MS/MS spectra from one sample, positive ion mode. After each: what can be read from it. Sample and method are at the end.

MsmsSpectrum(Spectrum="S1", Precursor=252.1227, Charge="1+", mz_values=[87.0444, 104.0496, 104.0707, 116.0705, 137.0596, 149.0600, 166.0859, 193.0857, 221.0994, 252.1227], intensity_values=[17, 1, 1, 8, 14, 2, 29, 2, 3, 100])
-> Tentative composition C13H18NO4+. Elutes at 1.4 min.
Annotated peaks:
- 87.0444 = C4H7O2+
- 104.0707 = C4H10NO2+
- 116.0705 = C5H10NO2+
- 137.0596 = C8H9O2+
- 149.0600 = C9H9O2+
- 166.0859 = C9H12NO2+
- 193.0857 = C11H13O3+
- 252.1227 = C13H18NO4+ (precursor)

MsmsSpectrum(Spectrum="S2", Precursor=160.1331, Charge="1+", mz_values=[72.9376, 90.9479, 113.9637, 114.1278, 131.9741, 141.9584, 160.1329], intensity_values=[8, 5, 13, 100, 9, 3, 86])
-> Composition C8H18NO2+; not identified further. Likely class: Carboxylic acids and derivatives. Elutes at 1.5 min.
Annotated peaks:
- 114.1278 = C7H16N+
- 160.1329 = C8H18NO2+ (precursor)

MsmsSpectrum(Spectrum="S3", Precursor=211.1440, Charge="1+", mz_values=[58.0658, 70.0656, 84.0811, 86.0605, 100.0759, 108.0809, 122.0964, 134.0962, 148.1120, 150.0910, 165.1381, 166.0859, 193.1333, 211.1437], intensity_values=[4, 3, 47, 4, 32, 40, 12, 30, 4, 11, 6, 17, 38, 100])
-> Composition C11H19N2O2+; not identified further. Elutes at 1.5 min.
Annotated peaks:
- 58.0658 = C3H8N+
- 70.0656 = C4H8N+
- 84.0811 = C5H10N+
- 86.0605 = C4H8NO+
- 100.0759 = C5H10NO+
- 108.0809 = C7H10N+
- 122.0964 = C8H12N+
- 134.0962 = C9H12N+
- 148.1120 = C10H14N+
- 150.0910 = C9H12NO+
- 165.1381 = C10H17N2+
- 166.0859 = C9H12NO2+
- 193.1333 = C11H17N2O+
- 211.1437 = C11H19N2O2+ (precursor)

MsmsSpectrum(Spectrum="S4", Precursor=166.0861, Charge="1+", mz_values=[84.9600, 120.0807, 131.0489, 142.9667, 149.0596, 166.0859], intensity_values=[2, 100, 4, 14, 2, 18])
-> Composition C9H12NO2+; not identified further. Likely class: Carboxylic acids and derivatives. Elutes at 1.6 min.
Annotated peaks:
- 120.0807 = C8H10N+
- 166.0859 = C9H12NO2+ (precursor)

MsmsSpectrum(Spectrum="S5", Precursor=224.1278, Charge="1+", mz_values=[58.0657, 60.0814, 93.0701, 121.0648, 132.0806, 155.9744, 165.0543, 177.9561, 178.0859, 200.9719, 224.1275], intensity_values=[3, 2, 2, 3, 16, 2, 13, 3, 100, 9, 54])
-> Composition C12H18NO3+; not identified further. Elutes at 1.6 min.
Annotated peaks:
- 132.0806 = C9H10N+
- 165.0543 = C9H9O3+
- 178.0859 = C10H12NO2+
- 224.1275 = C12H18NO3+ (precursor)

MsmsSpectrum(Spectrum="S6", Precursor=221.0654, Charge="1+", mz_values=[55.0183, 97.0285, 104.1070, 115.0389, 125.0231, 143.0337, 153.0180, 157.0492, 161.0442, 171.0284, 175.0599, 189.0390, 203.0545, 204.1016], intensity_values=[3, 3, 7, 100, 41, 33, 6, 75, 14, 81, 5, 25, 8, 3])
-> Likely formula C8H12O7 ([M+H]+, ion C8H13O7+). Likely class: Carboxylic acids and derivatives. Elutes at 1.8 min.
Annotated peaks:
- 115.0389 = C5H7O3+
- 125.0231 = C6H5O3+
- 143.0337 = C6H7O4+
- 153.0180 = C7H5O4+
- 157.0492 = C7H9O4+
- 161.0442 = C6H9O5+
- 171.0284 = C7H7O5+
- 175.0599 = C7H11O5+
- 189.0390 = C7H9O6+
- 203.0545 = C8H11O6+

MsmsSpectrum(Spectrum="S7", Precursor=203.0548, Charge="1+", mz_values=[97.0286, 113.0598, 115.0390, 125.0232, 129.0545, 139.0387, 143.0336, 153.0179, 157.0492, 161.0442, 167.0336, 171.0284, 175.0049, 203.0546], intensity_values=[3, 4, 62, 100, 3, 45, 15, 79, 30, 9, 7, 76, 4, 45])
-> Composition C8H11O6+; not identified further. Elutes at 1.8 min.
Annotated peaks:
- 115.0390 = C5H7O3+
- 125.0232 = C6H5O3+
- 139.0387 = C7H7O3+
- 143.0336 = C6H7O4+
- 153.0179 = C7H5O4+
- 157.0492 = C7H9O4+
- 161.0442 = C6H9O5+
- 167.0336 = C8H7O4+
- 171.0284 = C7H7O5+
- 203.0546 = C8H11O6+ (precursor)

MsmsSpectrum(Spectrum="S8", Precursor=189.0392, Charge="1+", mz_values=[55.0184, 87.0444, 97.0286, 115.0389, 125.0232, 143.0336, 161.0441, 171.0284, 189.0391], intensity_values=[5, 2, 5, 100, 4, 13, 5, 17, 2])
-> Composition C7H9O6+; not identified further. Co-elutes with S6, which gives this ion as a fragment: possibly formed in the source. Elutes at 1.8 min.
Annotated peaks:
- 55.0184 = C3H3O+
- 97.0286 = C5H5O2+
- 115.0389 = C5H7O3+
- 125.0232 = C6H5O3+
- 143.0336 = C6H7O4+
- 161.0441 = C6H9O5+
- 171.0284 = C7H7O5+
- 189.0391 = C7H9O6+ (precursor)

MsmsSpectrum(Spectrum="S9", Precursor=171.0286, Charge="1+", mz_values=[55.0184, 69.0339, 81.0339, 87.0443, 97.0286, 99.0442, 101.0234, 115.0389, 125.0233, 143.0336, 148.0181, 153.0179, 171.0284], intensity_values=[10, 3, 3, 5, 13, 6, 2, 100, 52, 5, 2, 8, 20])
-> Composition C7H7O5+; not identified further. Possibly an in-source product of S6. Elutes at 1.8 min.
Annotated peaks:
- 55.0184 = C3H3O+
- 87.0443 = C4H7O2+
- 97.0286 = C5H5O2+
- 99.0442 = C5H7O2+
- 115.0389 = C5H7O3+
- 125.0233 = C6H5O3+
- 143.0336 = C6H7O4+
- 153.0179 = C7H5O4+
- 171.0284 = C7H7O5+ (precursor)

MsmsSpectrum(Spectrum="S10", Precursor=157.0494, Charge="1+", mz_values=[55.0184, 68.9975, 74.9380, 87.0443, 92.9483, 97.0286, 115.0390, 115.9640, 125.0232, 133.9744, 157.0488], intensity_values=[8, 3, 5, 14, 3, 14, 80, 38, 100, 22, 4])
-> Composition C7H9O4+; not identified further. Elutes at 1.9 min.
Annotated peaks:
- 55.0184 = C3H3O+
- 87.0443 = C4H7O2+
- 97.0286 = C5H5O2+
- 115.0390 = C5H7O3+
- 125.0232 = C6H5O3+
- 157.0488 = C7H9O4+ (precursor)

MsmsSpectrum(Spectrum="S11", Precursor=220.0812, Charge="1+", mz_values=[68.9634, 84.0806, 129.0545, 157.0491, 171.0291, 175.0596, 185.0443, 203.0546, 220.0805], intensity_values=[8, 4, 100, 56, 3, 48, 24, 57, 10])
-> Likely formula C8H10O6 ([M+NH4]+, ion C8H14NO6+). Elutes at 2.2 min.
Annotated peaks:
- 129.0545 = C6H9O3+
- 157.0491 = C7H9O4+
- 175.0596 = C7H11O5+
- 185.0443 = C8H9O5+
- 203.0546 = C8H11O6+
- 220.0805 = C8H14NO6+ (precursor)

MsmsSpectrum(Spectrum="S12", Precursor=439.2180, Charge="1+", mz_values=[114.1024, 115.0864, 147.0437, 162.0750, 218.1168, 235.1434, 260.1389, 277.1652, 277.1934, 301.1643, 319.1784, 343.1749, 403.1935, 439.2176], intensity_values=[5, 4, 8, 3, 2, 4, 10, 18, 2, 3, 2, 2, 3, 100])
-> Likely formula C20H30N4O7 ([M+H]+, ion C20H31N4O7+). Likely class: Cinnamic acids and derivatives. Elutes at 2.4 min.
Annotated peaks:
- 114.1024 = C5H12N3+
- 115.0864 = C5H11N2O+
- 147.0437 = C9H7O2+
- 218.1168 = C13H16NO2+
- 235.1434 = C13H19N2O2+
- 260.1389 = C14H18N3O2+
- 277.1652 = C14H21N4O2+
- 301.1643 = C15H25O6+
- 343.1749 = C17H27O7+
- 439.2176 = C20H31N4O7+ (precursor)
Candidates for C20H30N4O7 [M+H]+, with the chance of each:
- N=C(NCCCCNC(=O)C=Cc1ccc(O)cc1)NC1OC(CO)C(O)C(O)C1O (in silico), p=15%
- not listed, p=85%

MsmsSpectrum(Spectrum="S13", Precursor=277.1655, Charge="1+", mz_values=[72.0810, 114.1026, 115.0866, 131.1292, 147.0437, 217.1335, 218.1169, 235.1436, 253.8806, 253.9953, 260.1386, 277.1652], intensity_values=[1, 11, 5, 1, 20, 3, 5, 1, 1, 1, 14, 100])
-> Tentative: Coumaroyl agmatine (C14H20N4O2, [M+H]+), NC(N)=NCCCCNC(=O)C=Cc1ccc(O)cc1, or a close isomer. Belongs to Cinnamic acids and derivatives. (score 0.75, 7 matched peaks). Elutes at 3.3 min.
Annotated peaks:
- 72.0810 = C4H10N+
- 114.1026 = C5H12N3+
- 115.0866 = C5H11N2O+
- 131.1292 = C5H15N4+
- 147.0437 = C9H7O2+
- 217.1335 = C13H17N2O+
- 218.1169 = C13H16NO2+
- 235.1436 = C13H19N2O2+
- 260.1386 = C14H18N3O2+
- 277.1652 = C14H21N4O2+ (precursor)

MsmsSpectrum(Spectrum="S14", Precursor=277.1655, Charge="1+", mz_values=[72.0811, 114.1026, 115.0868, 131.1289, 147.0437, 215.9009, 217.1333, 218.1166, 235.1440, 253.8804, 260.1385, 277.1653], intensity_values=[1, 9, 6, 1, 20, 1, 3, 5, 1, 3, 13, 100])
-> Formula C14H20N4O2, ion [M+H]+. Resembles Coumaroyl agmatine (NC(N)=NCCCCNC(=O)C=Cc1ccc(O)cc1) but not peak for peak; possibly an isomer. Belongs to Phenylpropanoids and polyketides > Cinnamic acids and derivatives. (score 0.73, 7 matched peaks). Elutes at 3.6 min.
Annotated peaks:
- 72.0811 = C4H10N+
- 114.1026 = C5H12N3+
- 115.0868 = C5H11N2O+
- 131.1289 = C5H15N4+
- 147.0437 = C9H7O2+
- 217.1333 = C13H17N2O+
- 218.1166 = C13H16NO2+
- 235.1440 = C13H19N2O2+
- 260.1385 = C14H18N3O2+
- 277.1653 = C14H21N4O2+ (precursor)

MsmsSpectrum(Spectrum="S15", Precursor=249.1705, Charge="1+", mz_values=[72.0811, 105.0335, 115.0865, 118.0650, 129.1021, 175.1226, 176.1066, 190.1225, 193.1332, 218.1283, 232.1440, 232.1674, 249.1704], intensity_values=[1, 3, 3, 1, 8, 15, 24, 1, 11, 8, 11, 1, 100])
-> Likely formula C13H20N4O ([M+H]+, ion C13H21N4O+). Likely class: Benzene and substituted derivatives. Elutes at 4.4 min.
Annotated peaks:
- 72.0811 = C4H10N+
- 105.0335 = C7H5O+
- 115.0865 = C5H11N2O+
- 118.0650 = C8H8N+
- 129.1021 = C6H13N2O+
- 175.1226 = C11H15N2+
- 176.1066 = C11H14NO+
- 190.1225 = C12H16NO+
- 193.1332 = C11H17N2O+
- 218.1283 = C12H16N3O+
- 232.1440 = C13H18N3O+
- 249.1704 = C13H21N4O+ (precursor)

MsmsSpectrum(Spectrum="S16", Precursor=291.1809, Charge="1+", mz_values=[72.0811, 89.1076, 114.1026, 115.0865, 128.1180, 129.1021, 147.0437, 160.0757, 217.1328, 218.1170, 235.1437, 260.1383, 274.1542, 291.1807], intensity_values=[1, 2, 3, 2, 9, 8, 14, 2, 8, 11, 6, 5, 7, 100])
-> Likely formula C15H22N4O2 ([M+H]+, ion C15H23N4O2+). Likely class: Cinnamic acids and derivatives. Elutes at 4.5 min.
Annotated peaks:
- 72.0811 = C4H10N+
- 89.1076 = C4H13N2+
- 114.1026 = C5H12N3+
- 115.0865 = C5H11N2O+
- 128.1180 = C6H14N3+
- 129.1021 = C6H13N2O+
- 147.0437 = C9H7O2+
- 160.0757 = C10H10NO+
- 217.1328 = C13H17N2O+
- 218.1170 = C13H16NO2+
- 235.1437 = C13H19N2O2+
- 260.1383 = C14H18N3O2+
- 274.1542 = C15H20N3O2+
- 291.1807 = C15H23N4O2+ (precursor)
Candidates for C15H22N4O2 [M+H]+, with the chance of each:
- CNC(=N)NCCCCNC(=O)C=Cc1ccc(O)cc1 (in silico), p=16%
- N=C(N)NCCCCCNC(=O)C=Cc1ccc(O)cc1 (in silico), p=3%
- not listed, p=81%

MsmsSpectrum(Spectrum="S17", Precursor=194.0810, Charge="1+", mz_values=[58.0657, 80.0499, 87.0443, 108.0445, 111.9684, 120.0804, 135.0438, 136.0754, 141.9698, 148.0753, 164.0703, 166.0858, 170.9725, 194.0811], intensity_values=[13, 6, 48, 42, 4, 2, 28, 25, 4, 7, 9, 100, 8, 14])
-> Composition C10H12NO3+; not identified further. Elutes at 4.5 min.
Annotated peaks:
- 58.0657 = C3H8N+
- 80.0499 = C5H6N+
- 87.0443 = C4H7O2+
- 108.0445 = C6H6NO+
- 135.0438 = C8H7O2+
- 136.0754 = C8H10NO+
- 148.0753 = C9H10NO+
- 164.0703 = C9H10NO2+
- 166.0858 = C9H12NO2+
- 194.0811 = C10H12NO3+ (precursor)
Candidates, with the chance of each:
- 4-[2-formyl-5-(hydroxymethyl)pyrrol-1-yl]butanoic acid, O=Cc1ccc(CO)n1CCCC(=O)O as [M+H-H2O]+, p=49%
- CCC1C(=O)OCc2ccc(C=O)n21 as [M+H]+, p=9%
- not listed, p=42%

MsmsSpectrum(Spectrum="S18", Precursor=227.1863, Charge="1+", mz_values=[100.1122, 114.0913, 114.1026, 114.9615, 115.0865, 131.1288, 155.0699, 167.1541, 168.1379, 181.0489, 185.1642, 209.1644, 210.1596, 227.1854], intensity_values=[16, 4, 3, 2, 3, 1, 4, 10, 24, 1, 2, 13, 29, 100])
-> Level 3: related to the [M+H]+ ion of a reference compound, CCCC(=O)NCCCCN=C(N)N, with +C2H2 (+26.0157 Da). Likely C11H22N4O, observed as [M+H]+. The link is tentative. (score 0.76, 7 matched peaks). Elutes at 4.9 min.
Annotated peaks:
- 114.1026 = C5H12N3+
- 115.0865 = C5H11N2O+
- 167.1541 = C10H19N2+
- 168.1379 = C10H18NO+
- 185.1642 = C10H21N2O+
- 210.1596 = C11H20N3O+
- 227.1854 = C11H23N4O+ (precursor)

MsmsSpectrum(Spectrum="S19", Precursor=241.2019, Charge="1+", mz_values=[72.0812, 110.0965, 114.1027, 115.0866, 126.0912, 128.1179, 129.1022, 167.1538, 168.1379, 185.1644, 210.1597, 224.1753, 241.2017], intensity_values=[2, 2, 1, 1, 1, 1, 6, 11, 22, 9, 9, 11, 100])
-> Likely formula C12H24N4O ([M+H]+, ion C12H25N4O+). Elutes at 5.4 min.
Annotated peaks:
- 72.0812 = C4H10N+
- 110.0965 = C7H12N+
- 115.0866 = C5H11N2O+
- 128.1179 = C6H14N3+
- 129.1022 = C6H13N2O+
- 167.1538 = C10H19N2+
- 168.1379 = C10H18NO+
- 185.1644 = C10H21N2O+
- 210.1597 = C11H20N3O+
- 224.1753 = C12H22N3O+
- 241.2017 = C12H25N4O+ (precursor)

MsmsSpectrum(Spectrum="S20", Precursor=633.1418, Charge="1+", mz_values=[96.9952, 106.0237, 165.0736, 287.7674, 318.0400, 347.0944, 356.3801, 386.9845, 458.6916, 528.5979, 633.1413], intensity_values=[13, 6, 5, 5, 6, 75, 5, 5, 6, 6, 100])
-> Composition C27H30NaO16+; not identified further. Elutes at 6.3 min.
Annotated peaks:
- 347.0944 = C12H20NaO10+
- 633.1413 = C27H30NaO16+ (precursor)

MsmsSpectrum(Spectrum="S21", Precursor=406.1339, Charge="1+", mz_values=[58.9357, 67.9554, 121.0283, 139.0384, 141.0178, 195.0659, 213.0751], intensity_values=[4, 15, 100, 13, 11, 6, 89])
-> Likely formula C16H20O11 ([M+NH4]+, ion C16H24NO11+). Likely class: Organooxygen compounds. Elutes at 6.4 min.
Annotated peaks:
- 121.0283 = C7H5O2+
- 139.0384 = C7H7O3+
- 141.0178 = C6H5O4+
- 195.0659 = C10H11O4+
- 213.0751 = C10H13O5+

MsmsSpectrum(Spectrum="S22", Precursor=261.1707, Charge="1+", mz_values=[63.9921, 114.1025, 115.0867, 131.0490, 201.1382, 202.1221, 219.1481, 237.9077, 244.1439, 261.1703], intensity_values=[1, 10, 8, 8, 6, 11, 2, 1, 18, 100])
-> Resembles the [M+H]+ spectrum of a known compound (C=CC(=O)NCCCCN=C(N)N, m/z 185.1397); the precursor differs by +C6H4. Formula C14H20N4O, [M+H]+. The formula is firmer than the structure. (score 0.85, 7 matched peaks). Elutes at 7.1 min.
Annotated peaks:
- 114.1025 = C5H12N3+
- 115.0867 = C5H11N2O+
- 131.0490 = C9H7O+
- 201.1382 = C13H17N2+
- 202.1221 = C13H16NO+
- 219.1481 = C13H19N2O+
- 244.1439 = C14H18N3O+
- 261.1703 = C14H21N4O+ (precursor)

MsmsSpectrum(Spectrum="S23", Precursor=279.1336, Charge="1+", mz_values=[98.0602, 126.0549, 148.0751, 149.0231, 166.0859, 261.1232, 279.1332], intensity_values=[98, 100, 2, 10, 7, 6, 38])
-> Likely formula C14H18N2O4 ([M+H]+, ion C14H19N2O4+). Elutes at 7.2 min.
Annotated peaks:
- 98.0602 = C5H8NO+
- 126.0549 = C6H8NO2+
- 149.0231 = C8H5O3+
- 166.0859 = C9H12NO2+
- 261.1232 = C14H17N2O3+
- 279.1332 = C14H19N2O4+ (precursor)

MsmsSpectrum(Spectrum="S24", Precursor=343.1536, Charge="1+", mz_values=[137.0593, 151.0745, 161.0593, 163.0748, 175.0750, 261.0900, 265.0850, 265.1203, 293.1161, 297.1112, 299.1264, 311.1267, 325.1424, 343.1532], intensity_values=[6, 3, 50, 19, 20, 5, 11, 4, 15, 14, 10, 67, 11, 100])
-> Composition C20H23O5+; not identified further. Elutes at 7.5 min.
Annotated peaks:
- 137.0593 = C8H9O2+
- 151.0745 = C9H11O2+
- 161.0593 = C10H9O2+
- 163.0748 = C10H11O2+
- 175.0750 = C11H11O2+
- 261.0900 = C18H13O2+
- 265.0850 = C17H13O3+
- 293.1161 = C19H17O3+
- 297.1112 = C18H17O4+
- 311.1267 = C19H19O4+
- 325.1424 = C20H21O4+
- 343.1532 = C20H23O5+ (precursor)

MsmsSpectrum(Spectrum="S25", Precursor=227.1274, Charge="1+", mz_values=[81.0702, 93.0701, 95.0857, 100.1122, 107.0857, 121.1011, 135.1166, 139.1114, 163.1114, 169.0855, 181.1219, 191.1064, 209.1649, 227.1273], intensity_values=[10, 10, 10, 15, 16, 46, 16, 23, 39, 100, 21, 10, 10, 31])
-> Likely formula C12H18O4 ([M+H]+, ion C12H19O4+). Elutes at 8.0 min.
Annotated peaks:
- 81.0702 = C6H9+
- 93.0701 = C7H9+
- 95.0857 = C7H11+
- 107.0857 = C8H11+
- 121.1011 = C9H13+
- 135.1166 = C10H15+
- 139.1114 = C9H15O+
- 163.1114 = C11H15O+
- 169.0855 = C9H13O3+
- 181.1219 = C11H17O2+
- 191.1064 = C12H15O2+
- 227.1273 = C12H19O4+ (precursor)

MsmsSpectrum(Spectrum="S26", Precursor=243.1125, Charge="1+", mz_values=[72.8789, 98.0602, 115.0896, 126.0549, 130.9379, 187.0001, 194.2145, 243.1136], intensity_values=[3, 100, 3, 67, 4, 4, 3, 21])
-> Likely formula C14H14N2O2 ([M+H]+, ion C14H15N2O2+). Elutes at 8.1 min.
Annotated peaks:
- 98.0602 = C5H8NO+
- 126.0549 = C6H8NO2+
- 243.1136 = C14H15N2O2+ (precursor)

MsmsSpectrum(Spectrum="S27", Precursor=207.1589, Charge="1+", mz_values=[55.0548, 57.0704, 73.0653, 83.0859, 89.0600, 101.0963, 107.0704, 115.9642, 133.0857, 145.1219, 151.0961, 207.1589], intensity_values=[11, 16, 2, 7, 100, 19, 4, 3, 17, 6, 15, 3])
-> Best structure, with high confidence: Triethylene glycol monobutyl ether, CCCCOCCOCCOCCO (C10H22O4, [M+H]+). Likely class: Organooxygen compounds. Elutes at 8.2 min.
Annotated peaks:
- 55.0548 = C4H7+
- 57.0704 = C4H9+ (*CCCC)
- 83.0859 = C6H11+
- 89.0600 = C4H9O2+ (*CCOCCO)
- 101.0963 = C6H13O+ (*CCOCCCC)
- 107.0704 = C4H11O3+ (*OCCOCCO)
- 133.0857 = C6H13O3+ (*CCOCCOCCO)
- 145.1219 = C8H17O2+ (*CCOCCOCCCC)
- 151.0961 = C6H15O4+ (*OCCOCCOCCO)
- 207.1589 = C10H23O4+ (precursor)
Candidates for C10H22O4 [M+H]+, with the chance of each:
- Triethylene glycol monobutyl ether, CCCCOCCOCCOCCO, p=96%
- not listed, p=4%

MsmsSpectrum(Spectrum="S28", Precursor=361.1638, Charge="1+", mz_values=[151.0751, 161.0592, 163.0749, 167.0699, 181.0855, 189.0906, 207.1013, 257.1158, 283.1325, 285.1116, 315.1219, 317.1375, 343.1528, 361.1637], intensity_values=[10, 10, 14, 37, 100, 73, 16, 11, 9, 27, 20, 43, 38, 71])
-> Composition C20H25O6+; not identified further. Elutes at 8.3 min.
Annotated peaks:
- 151.0751 = C9H11O2+
- 161.0592 = C10H9O2+
- 163.0749 = C10H11O2+
- 167.0699 = C9H11O3+
- 181.0855 = C10H13O3+
- 189.0906 = C12H13O2+
- 207.1013 = C12H15O3+
- 283.1325 = C18H19O3+
- 285.1116 = C17H17O4+
- 315.1219 = C18H19O5+
- 317.1375 = C18H21O5+
- 343.1528 = C20H23O5+
- 361.1637 = C20H25O6+ (precursor)

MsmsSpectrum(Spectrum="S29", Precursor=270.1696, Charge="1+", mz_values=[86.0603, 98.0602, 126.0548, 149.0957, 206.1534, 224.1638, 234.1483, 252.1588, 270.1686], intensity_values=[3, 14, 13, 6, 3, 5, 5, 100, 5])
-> Likely formula C14H23NO4 ([M+H]+, ion C14H24NO4+). Elutes at 8.3 min.
Annotated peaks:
- 98.0602 = C5H8NO+
- 126.0548 = C6H8NO2+
- 149.0957 = C10H13O+
- 224.1638 = C13H22NO2+
- 234.1483 = C14H20NO2+
- 252.1588 = C14H22NO3+
- 270.1686 = C14H24NO4+ (precursor)
Candidates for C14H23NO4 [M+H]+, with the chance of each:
- O=C(O)CCCCCCCC(=O)CN1CCCC1=O (in silico), p=14%
- not listed, p=86%

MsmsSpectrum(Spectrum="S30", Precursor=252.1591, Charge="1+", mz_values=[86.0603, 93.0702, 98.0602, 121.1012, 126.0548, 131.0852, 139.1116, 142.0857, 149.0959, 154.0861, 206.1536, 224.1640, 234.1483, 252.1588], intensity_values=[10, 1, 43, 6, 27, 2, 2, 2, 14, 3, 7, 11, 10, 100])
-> Composition C14H22NO3+; not identified further. Elutes at 8.3 min.
Annotated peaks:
- 86.0603 = C4H8NO+
- 98.0602 = C5H8NO+
- 121.1012 = C9H13+
- 126.0548 = C6H8NO2+
- 139.1116 = C9H15O+
- 149.0959 = C10H13O+
- 154.0861 = C8H12NO2+
- 206.1536 = C13H20NO+
- 224.1640 = C13H22NO2+
- 234.1483 = C14H20NO2+
- 252.1588 = C14H22NO3+ (precursor)

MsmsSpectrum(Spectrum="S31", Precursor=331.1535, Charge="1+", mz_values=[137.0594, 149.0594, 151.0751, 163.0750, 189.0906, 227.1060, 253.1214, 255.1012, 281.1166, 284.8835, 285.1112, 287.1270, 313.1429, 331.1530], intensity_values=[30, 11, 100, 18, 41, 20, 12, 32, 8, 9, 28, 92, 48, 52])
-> Composition C19H23O5+; not identified further. Elutes at 8.4 min.
Annotated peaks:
- 137.0594 = C8H9O2+
- 149.0594 = C9H9O2+
- 151.0751 = C9H11O2+
- 163.0750 = C10H11O2+
- 189.0906 = C12H13O2+
- 227.1060 = C15H15O2+
- 253.1214 = C17H17O2+
- 255.1012 = C16H15O3+
- 281.1166 = C18H17O3+
- 285.1112 = C17H17O4+
- 287.1270 = C17H19O4+
- 313.1429 = C19H21O4+
- 331.1530 = C19H23O5+ (precursor)
Candidates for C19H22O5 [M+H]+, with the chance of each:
- Tetrahydrosappanone A Trimethyl Ether, COc1ccc2c(c1)OCC(Cc1ccc(OC)c(OC)c1)C2O, p=8%
- COc1cc(C2Cc3cc(CCCO)cc(OC)c3O2)ccc1O (in silico), p=7%
- Fragransol B, COc1cc(C2Oc3c(OC)cc(CCO)cc3C2C)ccc1O, p=4%
- not listed, p=81%

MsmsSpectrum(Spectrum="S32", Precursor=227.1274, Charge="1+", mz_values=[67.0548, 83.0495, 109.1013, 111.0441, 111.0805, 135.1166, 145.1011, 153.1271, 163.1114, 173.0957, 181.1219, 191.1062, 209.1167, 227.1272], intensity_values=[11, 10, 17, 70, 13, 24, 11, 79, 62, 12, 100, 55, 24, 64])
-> Level 3: related to the [M+H-H2O]+ ion of Sebacic acid, O=C(O)CCCCCCCCC(=O)O, with +C2H2O (+42.0106 Da). That gives C12H19O4+. The link is tentative. Elutes at 8.4 min.
Annotated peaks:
- 67.0548 = C5H7+
- 83.0495 = C5H7O+
- 111.0805 = C7H11O+
- 153.1271 = C10H17O+
- 163.1114 = C11H15O+
- 173.0957 = C12H13O+
- 181.1219 = C11H17O2+
- 191.1062 = C12H15O2+
- 209.1167 = C12H17O3+
- 227.1272 = C12H19O4+ (precursor)

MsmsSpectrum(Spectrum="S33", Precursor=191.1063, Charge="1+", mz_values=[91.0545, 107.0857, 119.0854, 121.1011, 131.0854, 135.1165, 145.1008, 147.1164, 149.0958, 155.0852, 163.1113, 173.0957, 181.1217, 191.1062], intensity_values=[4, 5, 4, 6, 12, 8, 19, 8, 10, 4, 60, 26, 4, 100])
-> Composition C12H15O2+; not identified further. Elutes at 8.4 min.
Annotated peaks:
- 91.0545 = C7H7+
- 107.0857 = C8H11+
- 119.0854 = C9H11+
- 121.1011 = C9H13+
- 131.0854 = C10H11+
- 135.1165 = C10H15+
- 145.1008 = C11H13+
- 147.1164 = C11H15+
- 149.0958 = C10H13O+
- 155.0852 = C12H11+
- 163.1113 = C11H15O+
- 173.0957 = C12H13O+
- 191.1062 = C12H15O2+ (precursor)

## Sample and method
Sample origin: Solanum
Acquired on: Q Exactive Plus
Preparation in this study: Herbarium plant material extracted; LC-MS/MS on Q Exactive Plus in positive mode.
Study design: Herbarium leaf specimens from 15 Solanum species were profiled by untargeted LC-MS/MS. The design is a survey of species chemistry, with no treatment groups.
Material: herbarium plant specimen
Method: positive mode, Q Exactive Plus
Study: RFA Herbarium Solanum samples 2018
Accession: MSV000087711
